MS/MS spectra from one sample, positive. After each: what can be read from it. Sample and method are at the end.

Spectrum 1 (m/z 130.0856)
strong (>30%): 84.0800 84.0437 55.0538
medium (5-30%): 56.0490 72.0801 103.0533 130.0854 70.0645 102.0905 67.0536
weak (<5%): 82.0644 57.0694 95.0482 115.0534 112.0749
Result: The ion is C6H12NO2+. Confidence 1.00. tR 692 s.
Assigned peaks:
  130.0854 = C6H12NO2+ precursor
  102.0905 = C5H12NO+ loss of CO
  84.0800 = C5H10N+ loss of CH2O2
  84.0437 = C4H6NO+ loss of C2H6O
  82.0644 = C5H8N+ loss of CH4O2
  72.0801 = C4H10N+ loss of C2H2O2
  70.0645 = C4H8N+ loss of C2H4O2
  67.0536 = C5H7+ loss of CH5NO2
  56.0490 = C3H6N+ loss of C3H6O2
  55.0538 = C4H7+ loss of C2H5NO2

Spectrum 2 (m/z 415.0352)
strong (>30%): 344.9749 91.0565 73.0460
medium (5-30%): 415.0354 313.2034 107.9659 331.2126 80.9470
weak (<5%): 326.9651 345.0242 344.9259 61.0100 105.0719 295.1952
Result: Not annotated. tR 693 s.

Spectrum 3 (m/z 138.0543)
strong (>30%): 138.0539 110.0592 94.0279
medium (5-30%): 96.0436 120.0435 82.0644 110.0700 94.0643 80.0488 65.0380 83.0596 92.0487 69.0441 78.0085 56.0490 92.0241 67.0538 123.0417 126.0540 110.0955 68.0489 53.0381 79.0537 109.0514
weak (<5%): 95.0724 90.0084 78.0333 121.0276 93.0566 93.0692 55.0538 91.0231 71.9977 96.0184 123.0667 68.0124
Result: The ion is C7H8NO2+. Confidence 0.99. tR 693 s.
Assigned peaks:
  138.0539 = C7H8NO2+ precursor
  121.0276 = C7H5O2+ loss of NH3
  120.0435 = C7H6NO+ loss of H2O
  110.0592 = C6H8NO+ loss of CO
  96.0436 = C5H6NO+ loss of C2H2O
  94.0643 = C6H8N+ loss of CO2
  94.0279 = C5H4NO+ loss of C2H4O
  92.0487 = C6H6N+ loss of CH2O2
  92.0241 = C6H4O+•
  82.0644 = C5H8N+ loss of C2O2
  80.0488 = C5H6N+ loss of C2H2O2
  79.0537 = C6H7+ loss of CHNO2
  78.0333 = C5H4N+ loss of C2H4O2
  68.0489 = C4H6N+ loss of C3H2O2
  68.0124 = C3H2NO+ loss of C4H6O
  67.0538 = C5H7+ loss of C2HNO2
  65.0380 = C5H5+ loss of C2H3NO2
  56.0490 = C3H6N+ loss of C4H2O2
  55.0538 = C4H7+ loss of C3HNO2
  53.0381 = C4H5+ loss of C3H3NO2

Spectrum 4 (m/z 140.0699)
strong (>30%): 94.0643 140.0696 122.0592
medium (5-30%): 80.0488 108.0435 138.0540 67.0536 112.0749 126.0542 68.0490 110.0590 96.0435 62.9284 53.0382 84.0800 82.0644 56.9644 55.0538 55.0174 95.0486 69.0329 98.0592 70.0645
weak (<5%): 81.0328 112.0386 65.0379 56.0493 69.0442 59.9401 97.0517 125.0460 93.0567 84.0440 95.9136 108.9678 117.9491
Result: The ion is C7H10NO2+. Confidence 1.00. tR 694 s.
Assigned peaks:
  140.0696 = C7H10NO2+ precursor
  126.0542 = C6H8NO2+ loss of CH2
  122.0592 = C7H8NO+ loss of H2O
  112.0749 = C6H10NO+ loss of CO
  112.0386 = C5H6NO2+ loss of C2H4
  110.0590 = C6H8NO+ loss of CH2O
  108.0435 = C6H6NO+ loss of CH4O
  98.0592 = C5H8NO+ loss of C2H2O
  96.0435 = C5H6NO+ loss of C2H4O
  95.0486 = C6H7O+ loss of CH3NO
  94.0643 = C6H8N+ loss of CH2O2
  84.0800 = C5H10N+ loss of C2O2
  82.0644 = C5H8N+ loss of C2H2O2
  81.0328 = C5H5O+ loss of C2H5NO
  80.0488 = C5H6N+ loss of C2H4O2
  70.0645 = C4H8N+ loss of C3H2O2
  69.0329 = C4H5O+ loss of C3H5NO
  68.0490 = C4H6N+ loss of C3H4O2
  67.0536 = C5H7+ loss of C2H3NO2
  55.0538 = C4H7+ loss of C3H3NO2
  55.0174 = C3H3O+ loss of C4H7NO
  53.0382 = C4H5+ loss of C3H5NO2
Candidates, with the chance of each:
  deferiprone, Cc1c(O)c(=O)ccn1C as [M+H]+ (0.07)
  5-(hydroxymethyl)-1-methylpyrrole-2-carbaldehyde, Cn1c(C=O)ccc1CO as [M+H]+ (0.06)
  1,4-dimethylpyridin-1-ium-2,3-diol, Cc1cc[n+](C)c(O)c1O as [M+H]+ (0.03)
  none of these (0.84)

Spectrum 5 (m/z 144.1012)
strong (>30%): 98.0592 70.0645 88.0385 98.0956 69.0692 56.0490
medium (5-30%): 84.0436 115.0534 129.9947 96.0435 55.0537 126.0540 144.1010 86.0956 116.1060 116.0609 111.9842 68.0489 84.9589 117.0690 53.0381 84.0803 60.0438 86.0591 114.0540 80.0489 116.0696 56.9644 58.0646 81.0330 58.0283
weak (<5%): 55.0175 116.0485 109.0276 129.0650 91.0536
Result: The ion is C7H14NO2+. Confidence 0.99. tR 694 s.
Assigned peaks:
  144.1010 = C7H14NO2+ precursor
  116.1060 = C6H14NO+ loss of CO
  116.0696 = C5H10NO2+ loss of C2H4
  114.0540 = C5H8NO2+ loss of C2H6
  98.0956 = C6H12N+ loss of CH2O2
  98.0592 = C5H8NO+ loss of C2H6O
  96.0435 = C5H6NO+ loss of C2H8O
  91.0536 = C7H7+ loss of 2 H2O + NH3
  88.0385 = C3H6NO2+ loss of C4H8
  86.0956 = C5H12N+ loss of C2H2O2
  86.0591 = C4H8NO+ loss of C3H6O
  84.0803 = C5H10N+ loss of C2H4O2
  84.0436 = C4H6NO+ loss of C3H8O
  81.0330 = C5H5O+ loss of C2H9NO
  80.0489 = C5H6N+ loss of C2H8O2
  70.0645 = C4H8N+ loss of C3H6O2
  69.0692 = C5H9+ loss of C2H5NO2
  68.0489 = C4H6N+ loss of C3H8O2
  60.0438 = C2H6NO+ loss of C5H8O
  58.0646 = C3H8N+ loss of C4H6O2
  58.0283 = C2H4NO+ loss of C5H10O
  56.0490 = C3H6N+ loss of C4H8O2
  55.0537 = C4H7+ loss of C3H7NO2
  55.0175 = C3H3O+ loss of C4H11NO
  53.0381 = C4H5+ loss of C3H9NO2

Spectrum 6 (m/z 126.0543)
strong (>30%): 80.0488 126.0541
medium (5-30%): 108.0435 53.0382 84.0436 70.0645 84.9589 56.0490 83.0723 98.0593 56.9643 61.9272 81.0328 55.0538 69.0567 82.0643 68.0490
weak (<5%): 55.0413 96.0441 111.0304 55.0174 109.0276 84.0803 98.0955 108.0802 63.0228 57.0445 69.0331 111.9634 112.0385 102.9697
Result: The ion is C6H8NO2+. Confidence 1.00. tR 694 s.
Assigned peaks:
  126.0541 = C6H8NO2+ precursor
  108.0435 = C6H6NO+ loss of H2O
  98.0593 = C5H8NO+ loss of CO
  96.0441 = C5H6NO+ loss of CH2O
  84.0436 = C4H6NO+ loss of C2H2O
  82.0643 = C5H8N+ loss of CO2
  81.0328 = C5H5O+ loss of CH3NO
  80.0488 = C5H6N+ loss of CH2O2
  70.0645 = C4H8N+ loss of C2O2
  68.0490 = C4H6N+ loss of C2H2O2
  56.0490 = C3H6N+ loss of C3H2O2
  55.0538 = C4H7+ loss of C2HNO2
  53.0382 = C4H5+ loss of C2H3NO2

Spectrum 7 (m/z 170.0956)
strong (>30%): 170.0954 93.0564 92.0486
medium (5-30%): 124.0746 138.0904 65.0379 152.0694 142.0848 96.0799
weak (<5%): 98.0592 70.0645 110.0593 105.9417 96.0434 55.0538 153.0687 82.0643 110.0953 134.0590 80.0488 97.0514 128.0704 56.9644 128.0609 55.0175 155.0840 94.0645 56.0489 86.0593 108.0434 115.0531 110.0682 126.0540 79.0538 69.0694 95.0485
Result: The ion is C12H12N+. Likely class: Benzene and substituted derivatives. Confidence 1.00. tR 694 s.
Assigned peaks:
  170.0954 = C12H12N+ precursor
  153.0687 = C12H9+ loss of NH3
  93.0564 = C6H7N+•
  92.0486 = C6H6N+ loss of C6H6
  82.0643 = C5H8N+ loss of C7H4
  80.0488 = C5H6N+ loss of C7H6
  70.0645 = C4H8N+ loss of C8H4
  65.0379 = C5H5+ loss of C7H7N
  55.0538 = C4H7+ loss of C8H5N

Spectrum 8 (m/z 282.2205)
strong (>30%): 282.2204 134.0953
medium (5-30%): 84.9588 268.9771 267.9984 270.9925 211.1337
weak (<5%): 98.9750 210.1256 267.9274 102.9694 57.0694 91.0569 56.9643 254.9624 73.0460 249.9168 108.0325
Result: The ion is C20H28N+. Likely class: Benzene and substituted derivatives. Confidence 0.98. tR 694 s.
Assigned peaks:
  282.2204 = C20H28N+ precursor
  211.1337 = C15H17N+•
  210.1256 = C15H16N+ loss of C5H12
  134.0953 = C9H12N+ loss of C11H16
  57.0694 = C4H9+
Candidates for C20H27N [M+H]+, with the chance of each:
  N-phenyl-4-(2,4,4-trimethylpentan-2-yl)aniline, CC(C)(C)CC(C)(C)c1ccc(Nc2ccccc2)cc1 (0.15)
  DBDPA, CC(C)(C)c1ccc(Nc2ccc(C(C)(C)C)cc2)cc1 (0.04)
  none of these (0.81)

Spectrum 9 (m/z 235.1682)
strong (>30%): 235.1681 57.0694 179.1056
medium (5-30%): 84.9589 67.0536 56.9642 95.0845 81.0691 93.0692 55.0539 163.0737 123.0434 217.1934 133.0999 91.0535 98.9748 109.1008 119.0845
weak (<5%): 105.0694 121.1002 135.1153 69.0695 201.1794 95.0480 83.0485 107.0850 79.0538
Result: The ion is C15H23O2+. Confidence 1.00. tR 696 s.
Assigned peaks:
  235.1681 = C15H23O2+ precursor
  179.1056 = C11H15O2+ loss of C4H8
  163.0737 = C10H11O2+ loss of C5H12
  135.1153 = C10H15+ loss of C5H8O2
  133.0999 = C10H13+ loss of C5H10O2
  123.0434 = C7H7O2+ loss of C8H16
  121.1002 = C9H13+ loss of C6H10O2
  119.0845 = C9H11+ loss of C6H12O2
  109.1008 = C8H13+ loss of C7H10O2
  105.0694 = C8H9+ loss of C7H14O2
  95.0845 = C7H11+ loss of C8H12O2
  93.0692 = C7H9+ loss of C8H14O2
  91.0535 = C7H7+ loss of C8H16O2
  81.0691 = C6H9+ loss of C9H14O2
  69.0695 = C5H9+ loss of C10H14O2
  67.0536 = C5H7+ loss of C10H16O2
  57.0694 = C4H9+ loss of C11H14O2
  55.0539 = C4H7+ loss of C11H16O2

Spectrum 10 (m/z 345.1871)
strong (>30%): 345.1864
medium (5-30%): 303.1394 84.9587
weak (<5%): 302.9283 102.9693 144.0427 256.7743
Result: No confident match or formula. tR 696 s.

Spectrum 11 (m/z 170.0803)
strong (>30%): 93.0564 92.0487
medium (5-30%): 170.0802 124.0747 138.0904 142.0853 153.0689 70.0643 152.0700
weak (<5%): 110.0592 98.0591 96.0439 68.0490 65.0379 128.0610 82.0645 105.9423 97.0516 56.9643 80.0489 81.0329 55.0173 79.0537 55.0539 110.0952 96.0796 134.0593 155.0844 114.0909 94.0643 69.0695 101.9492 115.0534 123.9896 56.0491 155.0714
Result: Ion C8H12NO3+, likely [M+H]+ of C8H11NO3; structure open. Confidence 0.70. tR 697 s.
Assigned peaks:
  170.0802 = C8H12NO3+ precursor
  152.0700 = C8H10NO2+ loss of H2O
  142.0853 = C7H12NO2+ loss of CO
  124.0747 = C7H10NO+ loss of CH2O2
  110.0592 = C6H8NO+ loss of C2H4O2
  98.0591 = C5H8NO+ loss of C3H4O2
  96.0439 = C5H6NO+ loss of C3H6O2
  93.0564 = C6H7N+•
  92.0487 = C6H6N+ loss of C2H6O3
  70.0643 = C4H8N+ loss of C4H4O3
  68.0490 = C4H6N+ loss of C4H6O3
  65.0379 = C5H5+ loss of C3H7NO3
Candidates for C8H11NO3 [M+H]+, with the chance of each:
  pyridoxine, Cc1ncc(CO)c(CO)c1O (0.12)
  2-hydroxy-1-[1-(2-hydroxyethyl)pyrrol-2-yl]ethanone, O=C(CO)c1cccn1CCO (0.06)
  7-(hydroxymethyl)-2,3-dihydro-1H-pyrrolizine-1,2-diol, OCc1ccn2c1C(O)C(O)C2 (0.04)
  none of these (0.78)

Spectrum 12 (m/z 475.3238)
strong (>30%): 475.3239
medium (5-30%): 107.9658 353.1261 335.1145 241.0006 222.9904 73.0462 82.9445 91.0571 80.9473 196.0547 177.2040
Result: No annotation. tR 699 s.

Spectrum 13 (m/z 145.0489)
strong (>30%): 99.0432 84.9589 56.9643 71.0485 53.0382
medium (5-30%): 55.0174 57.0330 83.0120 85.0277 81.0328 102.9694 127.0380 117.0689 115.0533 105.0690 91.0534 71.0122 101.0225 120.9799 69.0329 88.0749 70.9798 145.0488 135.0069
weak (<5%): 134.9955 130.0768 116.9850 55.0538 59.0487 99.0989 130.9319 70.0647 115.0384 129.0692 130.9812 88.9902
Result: The ion is C6H9O4+. Possibly formed in the source. Confidence 0.99. tR 700 s.
Assigned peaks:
  145.0488 = C6H9O4+ precursor
  127.0380 = C6H7O3+ loss of H2O
  101.0225 = C4H5O3+ loss of C2H4O
  99.0432 = C5H7O2+ loss of CH2O2
  85.0277 = C4H5O2+ loss of C2H4O2
  83.0120 = C4H3O2+ loss of C2H6O2
  81.0328 = C5H5O+ loss of CH2O2 + H2O
  71.0485 = C4H7O+ loss of C2H2O3
  71.0122 = C3H3O2+ loss of C3H6O2
  69.0329 = C4H5O+ loss of C2H4O3
  57.0330 = C3H5O+ loss of C3H4O3
  55.0174 = C3H3O+ loss of C3H6O3
  53.0382 = C4H5+ loss of C2H4O4

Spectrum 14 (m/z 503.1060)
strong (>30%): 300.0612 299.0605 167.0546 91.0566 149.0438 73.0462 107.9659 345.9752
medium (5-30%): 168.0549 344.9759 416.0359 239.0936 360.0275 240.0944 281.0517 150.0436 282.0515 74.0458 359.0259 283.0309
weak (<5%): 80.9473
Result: Unknown. tR 700 s.

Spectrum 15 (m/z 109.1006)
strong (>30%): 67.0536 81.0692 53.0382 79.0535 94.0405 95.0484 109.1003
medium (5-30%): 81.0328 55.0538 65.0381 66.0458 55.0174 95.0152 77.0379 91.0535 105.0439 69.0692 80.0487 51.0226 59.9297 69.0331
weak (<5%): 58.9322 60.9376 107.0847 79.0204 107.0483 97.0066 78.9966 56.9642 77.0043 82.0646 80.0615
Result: The ion is C8H13+. Confidence 0.99. tR 701 s.
Assigned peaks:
  109.1003 = C8H13+ precursor
  81.0692 = C6H9+ loss of C2H4
  79.0535 = C6H7+ loss of C2H6
  69.0692 = C5H9+ loss of C3H4
  67.0536 = C5H7+ loss of C3H6
  65.0381 = C5H5+ loss of C3H8
  55.0538 = C4H7+ loss of C4H6
  53.0382 = C4H5+ loss of C4H8
  51.0226 = C4H3+ loss of C4H10

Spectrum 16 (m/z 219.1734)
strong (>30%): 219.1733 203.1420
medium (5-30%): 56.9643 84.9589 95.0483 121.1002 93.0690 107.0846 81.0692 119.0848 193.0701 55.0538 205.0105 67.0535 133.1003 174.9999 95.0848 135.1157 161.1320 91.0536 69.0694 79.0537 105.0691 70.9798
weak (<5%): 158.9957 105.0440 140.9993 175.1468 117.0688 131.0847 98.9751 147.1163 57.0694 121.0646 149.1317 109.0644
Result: The ion is C15H23O+. Confidence 1.00. tR 701 s.
Assigned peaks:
  219.1733 = C15H23O+ precursor
  203.1420 = C14H19O+ loss of CH4
  175.1468 = C13H19+ loss of C2H4O
  161.1320 = C12H17+ loss of C3H6O
  149.1317 = C11H17+ loss of C4H6O
  147.1163 = C11H15+ loss of C4H8O
  135.1157 = C10H15+ loss of C5H8O
  133.1003 = C10H13+ loss of C5H10O
  131.0847 = C10H11+ loss of C5H12O
  121.1002 = C9H13+ loss of C6H10O
  121.0646 = C8H9O+ loss of C7H14
  119.0848 = C9H11+ loss of C6H12O
  117.0688 = C9H9+ loss of C6H14O
  109.0644 = C7H9O+ loss of C8H14
  107.0846 = C8H11+ loss of C7H12O
  105.0691 = C8H9+ loss of C7H14O
  95.0848 = C7H11+ loss of C8H12O
  95.0483 = C6H7O+ loss of C9H16
  93.0690 = C7H9+ loss of C8H14O
  91.0536 = C7H7+ loss of C8H16O
  81.0692 = C6H9+ loss of C9H14O
  79.0537 = C6H7+ loss of C9H16O
  69.0694 = C5H9+ loss of C10H14O
  67.0535 = C5H7+ loss of C10H16O
  57.0694 = C4H9+ loss of C11H14O
  55.0538 = C4H7+ loss of C11H16O
Candidates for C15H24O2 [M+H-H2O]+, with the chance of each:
  3,5-Di-tert-butyl-4-hydroxybenzyl alcohol, CC(C)(C)c1cc(CO)cc(C(C)(C)C)c1O (0.28)
  none of these (0.72)

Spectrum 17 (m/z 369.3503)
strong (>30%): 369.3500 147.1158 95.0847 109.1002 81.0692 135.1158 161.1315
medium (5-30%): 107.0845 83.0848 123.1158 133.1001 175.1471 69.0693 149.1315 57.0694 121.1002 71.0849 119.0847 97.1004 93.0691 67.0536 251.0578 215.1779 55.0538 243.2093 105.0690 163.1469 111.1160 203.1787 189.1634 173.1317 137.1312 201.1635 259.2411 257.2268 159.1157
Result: The ion is C27H45+. Likely class: Steroids and steroid derivatives. Confidence 1.00. tR 702 s.
Assigned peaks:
  369.3500 = C27H45+ precursor
  259.2411 = C19H31+ loss of C8H14
  243.2093 = C18H27+ loss of C9H18
  215.1779 = C16H23+ loss of C11H22
  203.1787 = C15H23+ loss of C12H22
  175.1471 = C13H19+ loss of C14H26
  173.1317 = C13H17+ loss of C14H28
  163.1469 = C12H19+
  161.1315 = C12H17+
  159.1157 = C12H15+
  149.1315 = C11H17+
  147.1158 = C11H15+
  137.1312 = C10H17+
  135.1158 = C10H15+
  133.1001 = C10H13+
  123.1158 = C9H15+
  121.1002 = C9H13+
  119.0847 = C9H11+
  111.1160 = C8H15+
  109.1002 = C8H13+
  107.0845 = C8H11+
  105.0690 = C8H9+
  97.1004 = C7H13+
  95.0847 = C7H11+
  93.0691 = C7H9+
  83.0848 = C6H11+
  81.0692 = C6H9+
  71.0849 = C5H11+
  69.0693 = C5H9+
  67.0536 = C5H7+
  57.0694 = C4H9+
  55.0538 = C4H7+

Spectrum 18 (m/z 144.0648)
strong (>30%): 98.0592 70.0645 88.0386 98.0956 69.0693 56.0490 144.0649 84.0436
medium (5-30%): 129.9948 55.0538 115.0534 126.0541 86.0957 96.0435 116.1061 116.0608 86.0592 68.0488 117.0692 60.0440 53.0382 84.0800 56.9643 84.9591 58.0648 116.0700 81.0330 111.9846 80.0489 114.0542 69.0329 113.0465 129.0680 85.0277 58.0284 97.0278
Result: The ion is C6H10NO3+. Confidence 0.98. tR 702 s.
Assigned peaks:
  144.0649 = C6H10NO3+ precursor
  126.0541 = C6H8NO2+ loss of H2O
  116.0700 = C5H10NO2+ loss of CO
  114.0542 = C5H8NO2+ loss of CH2O
  98.0592 = C5H8NO+ loss of CH2O2
  97.0278 = C5H5O2+ loss of CH5NO
  96.0435 = C5H6NO+ loss of CH4O2
  88.0386 = C3H6NO2+ loss of C3H4O
  86.0592 = C4H8NO+ loss of C2H2O2
  85.0277 = C4H5O2+ loss of C2H5NO
  84.0436 = C4H6NO+ loss of C2H4O2
  81.0330 = C5H5O+ loss of CH5NO2
  80.0489 = C5H6N+ loss of CH2O2 + H2O
  70.0645 = C4H8N+ loss of C2H2O3
  69.0693 = C5H9+ loss of CHNO3
  69.0329 = C4H5O+ loss of C2H5NO2
  68.0488 = C4H6N+ loss of C2H4O3
  60.0440 = C2H6NO+ loss of C4H4O2
  58.0648 = C3H8N+ loss of C3H2O3
  58.0284 = C2H4NO+ loss of C4H6O2
  56.0490 = C3H6N+ loss of C3H4O3
  55.0538 = C4H7+ loss of C2H3NO3
  53.0382 = C4H5+ loss of C2H5NO3

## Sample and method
Species: Homo sapiens
Mass spectrometer: Orbitrap Fusion Lumos
Preparation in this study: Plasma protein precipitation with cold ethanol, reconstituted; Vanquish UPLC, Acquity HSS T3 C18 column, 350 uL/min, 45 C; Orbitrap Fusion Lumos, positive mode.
Material: plasma (NIST RM 8231 suite)
Group: suite 2 material A
Extract: cold ethanol protein precipitation
Method: C18 HSS T3, positive mode
Study: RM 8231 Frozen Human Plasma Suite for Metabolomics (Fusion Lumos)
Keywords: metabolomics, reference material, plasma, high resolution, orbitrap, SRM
